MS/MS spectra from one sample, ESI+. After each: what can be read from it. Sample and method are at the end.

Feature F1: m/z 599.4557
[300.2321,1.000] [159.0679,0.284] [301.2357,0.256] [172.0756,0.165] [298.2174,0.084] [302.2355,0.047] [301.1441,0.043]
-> The ion is C40H59N2O2+. (p = 0.95). RT 1005 s.
Peak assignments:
- m/z 300.2321 C20H30NO+
- m/z 298.2174 C20H28NO+
- m/z 172.0756 C11H10NO+
- m/z 159.0679 C10H9NO+•

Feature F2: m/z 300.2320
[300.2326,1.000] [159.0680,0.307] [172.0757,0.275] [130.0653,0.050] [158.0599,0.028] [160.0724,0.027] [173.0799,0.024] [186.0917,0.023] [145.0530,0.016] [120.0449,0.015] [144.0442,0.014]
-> The ion is C20H30NO+. (p = 1.00). RT 1006 s.
Peak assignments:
- m/z 300.2326 C20H30NO+ (precursor)
- m/z 186.0917 C12H12NO+
- m/z 172.0757 C11H10NO+
- m/z 159.0680 C10H9NO+•
- m/z 158.0599 C10H8NO+
- m/z 144.0442 C9H6NO+
- m/z 130.0653 C9H8N+
- m/z 120.0449 C7H6NO+

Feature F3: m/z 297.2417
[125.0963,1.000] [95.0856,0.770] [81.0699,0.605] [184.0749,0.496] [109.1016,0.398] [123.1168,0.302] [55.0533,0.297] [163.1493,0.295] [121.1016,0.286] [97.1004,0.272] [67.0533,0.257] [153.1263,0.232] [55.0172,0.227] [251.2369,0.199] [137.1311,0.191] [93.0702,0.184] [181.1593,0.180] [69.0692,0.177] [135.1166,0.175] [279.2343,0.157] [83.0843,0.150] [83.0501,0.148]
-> [M+H]+ of C18H32O3. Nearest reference: FA 18:2;O; the fit is partial. RT 1013 s.
Peak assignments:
- m/z 135.1166 C10H15+
- m/z 125.0963 C8H13O+
- m/z 123.1168 C9H15+
- m/z 121.1016 C9H13+
- m/z 109.1016 C8H13+
- m/z 97.1004 C7H13+
- m/z 95.0856 C7H11+
- m/z 93.0702 C7H9+
- m/z 83.0501 C5H7O+
- m/z 81.0699 C6H9+
- m/z 69.0692 C5H9+
- m/z 55.0533 C4H7+
- m/z 55.0172 C3H3O+

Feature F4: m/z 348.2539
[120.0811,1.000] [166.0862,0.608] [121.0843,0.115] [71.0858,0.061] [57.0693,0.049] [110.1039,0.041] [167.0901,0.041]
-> [M+H]+, C21H33NO3, CCCCCCCCCCCC(=O)NC(Cc1ccccc1)C(=O)O, N-Dodecanoylphenylalanine [level 2] Branching and double-bond position are not determined by this spectrum. RT 1019 s.
Peak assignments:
- m/z 166.0862 C9H12NO2+
- m/z 120.0811 C8H10N+
- m/z 71.0858 C5H11+
- m/z 57.0693 C4H9+

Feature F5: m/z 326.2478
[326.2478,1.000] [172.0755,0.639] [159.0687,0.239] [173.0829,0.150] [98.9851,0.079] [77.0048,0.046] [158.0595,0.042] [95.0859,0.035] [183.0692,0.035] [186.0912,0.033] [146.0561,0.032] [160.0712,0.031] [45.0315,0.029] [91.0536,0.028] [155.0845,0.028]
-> Ion C22H32NO+, likely [M+H]+ of C22H31NO; structure open. Likely class: Quinolines and derivatives. (p = 0.91). RT 1028 s.
Candidates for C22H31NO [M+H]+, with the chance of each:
- 2-[(E)-tridec-4-enyl]-1H-quinolin-4-one, CCCCCCCCC=CCCCc1cc(=O)c2ccccc2[nH]1 (0.30)
- none of these (0.70)
Peak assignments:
- m/z 326.2478 C22H32NO+ (precursor)
- m/z 186.0912 C12H12NO+
- m/z 173.0829 C11H11NO+•
- m/z 172.0755 C11H10NO+
- m/z 159.0687 C10H9NO+•
- m/z 158.0595 C10H8NO+
- m/z 95.0859 C7H11+
- m/z 91.0536 C7H7+

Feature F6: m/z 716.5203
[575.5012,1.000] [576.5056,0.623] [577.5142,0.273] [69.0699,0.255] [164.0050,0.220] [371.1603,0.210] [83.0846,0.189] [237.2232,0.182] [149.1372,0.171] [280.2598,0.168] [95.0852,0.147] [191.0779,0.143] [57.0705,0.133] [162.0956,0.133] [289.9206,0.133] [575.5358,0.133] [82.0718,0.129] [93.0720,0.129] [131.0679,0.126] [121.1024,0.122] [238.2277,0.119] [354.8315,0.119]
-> PE 34:2, C39H74NO8P, [M+H]+; phosphatidylethanolamine by its class-specific fragments. RT 1028 s.
Peak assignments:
- m/z 575.5012 C37H67O4+
- m/z 371.1603 C18H28O6P+
- m/z 95.0852 C7H11+
- m/z 83.0846 C6H11+
- m/z 69.0699 C5H9+
- m/z 57.0705 C4H9+

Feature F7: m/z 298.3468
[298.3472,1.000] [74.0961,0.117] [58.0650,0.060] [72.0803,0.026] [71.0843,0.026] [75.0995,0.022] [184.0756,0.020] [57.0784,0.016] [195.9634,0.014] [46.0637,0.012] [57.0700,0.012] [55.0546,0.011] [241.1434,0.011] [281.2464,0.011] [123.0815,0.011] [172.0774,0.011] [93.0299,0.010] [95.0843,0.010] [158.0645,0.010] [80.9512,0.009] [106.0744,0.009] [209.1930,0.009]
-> The ion is C20H44N+. Likely class: Organonitrogen compounds. (p = 1.00). RT 1034 s.
Peak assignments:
- m/z 298.3472 C20H44N+ (precursor)
- m/z 74.0961 C4H12N+
- m/z 72.0803 C4H10N+
- m/z 58.0650 C3H8N+
- m/z 57.0700 C4H9+
- m/z 55.0546 C4H7+

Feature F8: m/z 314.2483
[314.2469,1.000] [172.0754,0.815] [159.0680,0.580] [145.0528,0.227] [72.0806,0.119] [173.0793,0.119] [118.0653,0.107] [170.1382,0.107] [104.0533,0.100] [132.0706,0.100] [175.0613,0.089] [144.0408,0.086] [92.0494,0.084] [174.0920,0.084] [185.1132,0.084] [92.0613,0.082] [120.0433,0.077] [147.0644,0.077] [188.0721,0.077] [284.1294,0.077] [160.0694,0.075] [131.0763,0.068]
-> Ion C21H32NO+, likely [M+H]+ of C21H31NO; structure open. (p = 0.92). RT 1037 s.
Candidates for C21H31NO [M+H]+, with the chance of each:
- 2-Dodecyl-1H-quinolin-4-one, CCCCCCCCCCCCc1cc(=O)c2ccccc2[nH]1 (0.32)
- 6-dodecylquinolin-8-ol, CCCCCCCCCCCCc1cc(O)c2ncccc2c1 (0.03)
- none of these (0.65)
Peak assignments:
- m/z 314.2469 C21H32NO+ (precursor)
- m/z 174.0920 C11H12NO+
- m/z 172.0754 C11H10NO+
- m/z 159.0680 C10H9NO+•
- m/z 145.0528 C9H7NO+•
- m/z 118.0653 C8H8N+
- m/z 92.0613 C7H8+•
- m/z 92.0494 C6H6N+
- m/z 72.0806 C4H10N+

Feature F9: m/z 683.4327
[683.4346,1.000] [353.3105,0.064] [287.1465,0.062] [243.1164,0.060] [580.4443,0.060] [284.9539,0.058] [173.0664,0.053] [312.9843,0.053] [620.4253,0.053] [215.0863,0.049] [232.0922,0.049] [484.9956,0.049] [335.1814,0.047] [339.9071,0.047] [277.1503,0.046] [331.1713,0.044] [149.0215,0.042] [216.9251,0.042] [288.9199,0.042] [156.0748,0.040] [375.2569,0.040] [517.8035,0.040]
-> Unknown. RT 1040 s.

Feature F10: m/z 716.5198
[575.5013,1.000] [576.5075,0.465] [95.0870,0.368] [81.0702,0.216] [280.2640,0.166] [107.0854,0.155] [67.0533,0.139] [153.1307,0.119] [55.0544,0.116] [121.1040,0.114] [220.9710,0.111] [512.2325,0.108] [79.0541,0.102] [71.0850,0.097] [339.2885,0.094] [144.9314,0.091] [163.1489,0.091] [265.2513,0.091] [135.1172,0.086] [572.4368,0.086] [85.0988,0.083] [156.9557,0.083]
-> phosphatidylethanolamine; PE 34:2; C39H74NO8P; [M+H]+. RT 1049 s.
Peak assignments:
- m/z 575.5013 C37H67O4+
- m/z 339.2885 C21H39O3+
- m/z 280.2640 C18H34NO+
- m/z 163.1489 C12H19+
- m/z 135.1172 C10H15+
- m/z 107.0854 C8H11+
- m/z 81.0702 C6H9+
- m/z 79.0541 C6H7+
- m/z 71.0850 C5H11+
- m/z 55.0544 C4H7+

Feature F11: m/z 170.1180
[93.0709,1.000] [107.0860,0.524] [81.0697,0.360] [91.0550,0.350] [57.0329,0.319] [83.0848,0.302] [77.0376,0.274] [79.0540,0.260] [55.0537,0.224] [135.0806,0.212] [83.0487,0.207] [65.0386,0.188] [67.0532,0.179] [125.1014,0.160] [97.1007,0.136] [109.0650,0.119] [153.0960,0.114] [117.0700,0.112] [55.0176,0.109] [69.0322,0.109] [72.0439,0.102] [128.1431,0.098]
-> The ion is C9H16NO2+. (p = 1.00). RT 1054 s.
Peak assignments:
- m/z 135.0806 C9H11O+ (H2O + NH3 lost)
- m/z 117.0700 C9H9+ (2 H2O + NH3 lost)
- m/z 109.0650 C7H9O+ (C2H7NO lost)
- m/z 107.0860 C8H11+ (CH5NO2 lost)
- m/z 97.1007 C7H13+ (C2H3NO2 lost)
- m/z 93.0709 C7H9+ (C2H7NO2 lost)
- m/z 91.0550 C7H7+ (C2H9NO2 lost)
- m/z 83.0848 C6H11+ (C3H5NO2 lost)
- m/z 83.0487 C5H7O+ (C4H9NO lost)
- m/z 81.0697 C6H9+ (C3H7NO2 lost)
- m/z 79.0540 C6H7+ (C3H9NO2 lost)
- m/z 72.0439 C3H6NO+ (C6H10O lost)
- m/z 65.0386 C5H5+
- m/z 57.0329 C3H5O+
- m/z 55.0537 C4H7+
- m/z 55.0176 C3H3O+

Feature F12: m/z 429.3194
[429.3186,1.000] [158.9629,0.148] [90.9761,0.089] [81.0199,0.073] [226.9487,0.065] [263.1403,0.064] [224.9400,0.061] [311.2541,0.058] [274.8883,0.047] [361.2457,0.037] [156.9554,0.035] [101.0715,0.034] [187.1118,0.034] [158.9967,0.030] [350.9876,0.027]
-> Not annotated. RT 1062 s.

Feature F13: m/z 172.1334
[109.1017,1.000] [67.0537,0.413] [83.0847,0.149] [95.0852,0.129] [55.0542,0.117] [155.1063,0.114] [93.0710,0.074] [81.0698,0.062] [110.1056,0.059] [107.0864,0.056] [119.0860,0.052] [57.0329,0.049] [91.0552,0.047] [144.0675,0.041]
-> The ion is C9H18NO2+. (p = 1.00). RT 1071 s.
Peak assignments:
- m/z 155.1063 C9H15O2+ (NH3 lost)
- m/z 119.0860 C9H11+ (2 H2O + NH3 lost)
- m/z 109.1017 C8H13+ (CH5NO2 lost)
- m/z 107.0864 C8H11+ (CH7NO2 lost)
- m/z 95.0852 C7H11+ (C2H7NO2 lost)
- m/z 93.0710 C7H9+ (C2H9NO2 lost)
- m/z 91.0552 C7H7+ (C2H11NO2 lost)
- m/z 83.0847 C6H11+ (C3H7NO2 lost)
- m/z 81.0698 C6H9+ (C3H9NO2 lost)
- m/z 67.0537 C5H7+
- m/z 57.0329 C3H5O+
- m/z 55.0542 C4H7+

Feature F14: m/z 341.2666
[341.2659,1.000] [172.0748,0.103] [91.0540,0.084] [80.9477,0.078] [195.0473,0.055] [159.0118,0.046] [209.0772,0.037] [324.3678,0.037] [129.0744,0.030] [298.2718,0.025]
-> No confident match or formula. RT 1077 s.

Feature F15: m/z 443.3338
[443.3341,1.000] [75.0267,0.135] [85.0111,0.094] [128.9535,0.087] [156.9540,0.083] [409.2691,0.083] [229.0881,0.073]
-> Unknown. RT 1101 s.

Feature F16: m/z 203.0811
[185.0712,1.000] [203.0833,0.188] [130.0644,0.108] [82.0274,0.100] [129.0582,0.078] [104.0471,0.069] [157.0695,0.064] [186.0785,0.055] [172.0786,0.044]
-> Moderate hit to Vasicinone, C1Cn2c(nc3ccccc3c2=O)C1O; C11H10N2O2 as [M+H]+. The formula is firmer than the structure. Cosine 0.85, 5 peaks. RT 1113 s.
Peak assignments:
- m/z 203.0833 C11H11N2O2+ (precursor)
- m/z 185.0712 C11H9N2O+ (H2O lost)
- m/z 130.0644 C9H8N+ (C2H3NO2 lost)

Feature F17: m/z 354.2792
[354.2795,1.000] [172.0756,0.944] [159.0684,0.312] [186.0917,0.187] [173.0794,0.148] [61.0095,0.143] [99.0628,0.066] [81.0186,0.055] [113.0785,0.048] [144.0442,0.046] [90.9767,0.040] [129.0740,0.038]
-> Ion C24H36NO+, likely [M+H]+ of C24H35NO; structure open. Likely class: Quinolines and derivatives. (p = 0.96). RT 1127 s.
Candidates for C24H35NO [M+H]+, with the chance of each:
- CCCCCCCCC=CCCCCCc1cc(=O)c2ccccc2[nH]1 (in silico) (0.14)
- none of these (0.86)
Peak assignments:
- m/z 354.2795 C24H36NO+ (precursor)
- m/z 186.0917 C12H12NO+
- m/z 172.0756 C11H10NO+
- m/z 159.0684 C10H9NO+•
- m/z 144.0442 C9H6NO+

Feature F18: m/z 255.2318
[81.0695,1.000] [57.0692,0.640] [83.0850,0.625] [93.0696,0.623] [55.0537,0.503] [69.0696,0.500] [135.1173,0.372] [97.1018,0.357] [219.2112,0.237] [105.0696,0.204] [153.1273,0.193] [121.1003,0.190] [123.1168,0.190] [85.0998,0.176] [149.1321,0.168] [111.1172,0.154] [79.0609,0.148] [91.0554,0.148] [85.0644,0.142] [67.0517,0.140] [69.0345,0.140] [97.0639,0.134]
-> The ion is C16H31O2+. (p = 1.00). RT 1129 s.
Peak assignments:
- m/z 219.2112 C16H27+ (2 H2O lost)
- m/z 153.1273 C10H17O+
- m/z 135.1173 C10H15+
- m/z 123.1168 C9H15+
- m/z 111.1172 C8H15+
- m/z 105.0696 C8H9+
- m/z 97.1018 C7H13+
- m/z 97.0639 C6H9O+
- m/z 93.0696 C7H9+
- m/z 85.0644 C5H9O+
- m/z 83.0850 C6H11+
- m/z 81.0695 C6H9+
- m/z 69.0696 C5H9+
- m/z 69.0345 C4H5O+
- m/z 57.0692 C4H9+
- m/z 55.0537 C4H7+

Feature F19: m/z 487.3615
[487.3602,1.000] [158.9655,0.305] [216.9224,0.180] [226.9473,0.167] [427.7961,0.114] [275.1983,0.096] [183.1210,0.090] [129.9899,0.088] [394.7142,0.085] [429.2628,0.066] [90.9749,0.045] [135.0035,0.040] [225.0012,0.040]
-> Not annotated. RT 1133 s.

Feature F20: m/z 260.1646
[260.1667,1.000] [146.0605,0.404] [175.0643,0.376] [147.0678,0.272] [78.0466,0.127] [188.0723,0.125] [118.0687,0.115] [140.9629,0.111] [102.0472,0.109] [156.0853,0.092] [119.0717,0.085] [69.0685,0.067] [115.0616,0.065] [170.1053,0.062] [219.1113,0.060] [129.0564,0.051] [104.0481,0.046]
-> Not annotated. RT 1145 s.

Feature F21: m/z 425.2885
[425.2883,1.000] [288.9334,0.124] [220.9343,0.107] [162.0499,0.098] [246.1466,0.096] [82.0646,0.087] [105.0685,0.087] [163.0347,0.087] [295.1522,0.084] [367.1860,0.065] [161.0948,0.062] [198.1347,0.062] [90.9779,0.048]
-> Unknown. RT 1148 s.

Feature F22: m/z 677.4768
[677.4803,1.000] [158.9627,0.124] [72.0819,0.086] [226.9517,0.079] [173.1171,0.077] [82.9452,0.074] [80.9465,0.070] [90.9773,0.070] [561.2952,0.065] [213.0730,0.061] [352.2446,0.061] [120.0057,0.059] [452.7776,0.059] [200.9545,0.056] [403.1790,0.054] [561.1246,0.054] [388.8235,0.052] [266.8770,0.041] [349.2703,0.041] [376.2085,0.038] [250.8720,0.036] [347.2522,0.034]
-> Unknown. RT 1158 s.

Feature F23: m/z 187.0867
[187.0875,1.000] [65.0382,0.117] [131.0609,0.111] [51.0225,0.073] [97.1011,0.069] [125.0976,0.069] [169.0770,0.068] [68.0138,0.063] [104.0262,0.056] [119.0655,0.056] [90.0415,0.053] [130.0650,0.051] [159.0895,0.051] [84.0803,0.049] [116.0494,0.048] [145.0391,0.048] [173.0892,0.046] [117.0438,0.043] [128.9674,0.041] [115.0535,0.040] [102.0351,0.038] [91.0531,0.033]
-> Ion C11H11N2O+, likely [M+H]+ of C11H10N2O; structure open. (p = 0.95). RT 1164 s.
Candidates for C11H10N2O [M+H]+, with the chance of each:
- 3-methyl-5-oxo-7,8-dihydro-6H-quinoline-2-carbonitrile, Cc1cc2c(nc1C#N)CCCC2=O (0.04)
- 2-methyl-8-oxo-6,7-dihydro-5H-quinoline-4-carbonitrile, Cc1cc(C#N)c2c(n1)C(=O)CCC2 (0.04)
- 1,3-dihydro-[1,4]oxazepino[4,3-a]benzimidazole, C1=Cn2c(nc3ccccc32)COC1 (0.04)
- none of these (0.88)
Peak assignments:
- m/z 187.0875 C11H11N2O+ (precursor)
- m/z 169.0770 C11H9N2+ (H2O lost)
- m/z 145.0391 C8H5N2O+ (C3H6 lost)
- m/z 131.0609 C8H7N2+ (C3H4O lost)
- m/z 130.0650 C9H8N+ (C2H3NO lost)
- m/z 116.0494 C8H6N+ (C3H5NO lost)
- m/z 115.0535 C9H7+ (C2H4N2O lost)
- m/z 104.0262 C7H4O+•
- m/z 68.0138 C3H2NO+
- m/z 65.0382 C5H5+
- m/z 51.0225 C4H3+

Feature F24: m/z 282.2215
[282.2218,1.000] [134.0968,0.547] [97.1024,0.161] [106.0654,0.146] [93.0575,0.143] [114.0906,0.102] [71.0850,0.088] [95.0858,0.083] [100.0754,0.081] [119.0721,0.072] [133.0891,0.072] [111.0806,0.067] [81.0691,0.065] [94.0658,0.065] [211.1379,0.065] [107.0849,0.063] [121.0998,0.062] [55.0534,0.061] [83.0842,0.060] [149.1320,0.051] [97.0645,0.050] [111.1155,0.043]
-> Ion C20H28N+, likely [M+H]+ of C20H27N; structure open. (p = 0.93). RT 1173 s.
Peak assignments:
- m/z 282.2218 C20H28N+ (precursor)
- m/z 149.1320 C11H17+
- m/z 134.0968 C9H12N+
- m/z 133.0891 C9H11N+•
- m/z 119.0721 C8H9N+•
- m/z 107.0849 C8H11+
- m/z 106.0654 C7H8N+
- m/z 95.0858 C7H11+
- m/z 94.0658 C6H8N+
- m/z 93.0575 C6H7N+•
- m/z 81.0691 C6H9+
- m/z 71.0850 C5H11+
- m/z 55.0534 C4H7+

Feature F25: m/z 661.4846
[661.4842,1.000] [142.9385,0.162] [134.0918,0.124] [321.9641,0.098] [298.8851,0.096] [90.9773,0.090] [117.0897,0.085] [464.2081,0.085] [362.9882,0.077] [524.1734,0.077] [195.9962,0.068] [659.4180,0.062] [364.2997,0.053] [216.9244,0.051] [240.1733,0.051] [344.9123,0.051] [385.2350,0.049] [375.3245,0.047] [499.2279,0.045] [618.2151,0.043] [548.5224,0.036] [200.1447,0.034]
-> Unknown. RT 1207 s.

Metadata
Species: Pseudomonas aeruginosa
Acquired on: timsTOF Pro
Sample metadata: medium: LB medium; strain: isolate Psae1439; time: grown to OD600 about 2; material: bacterial cell pellet; method: reversed-phase C18 LC-MS, ESI positive, timsTOF Pro; extract: methanol
Dataset: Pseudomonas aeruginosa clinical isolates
Keywords: Pseudomonas aeruginosa
MassIVE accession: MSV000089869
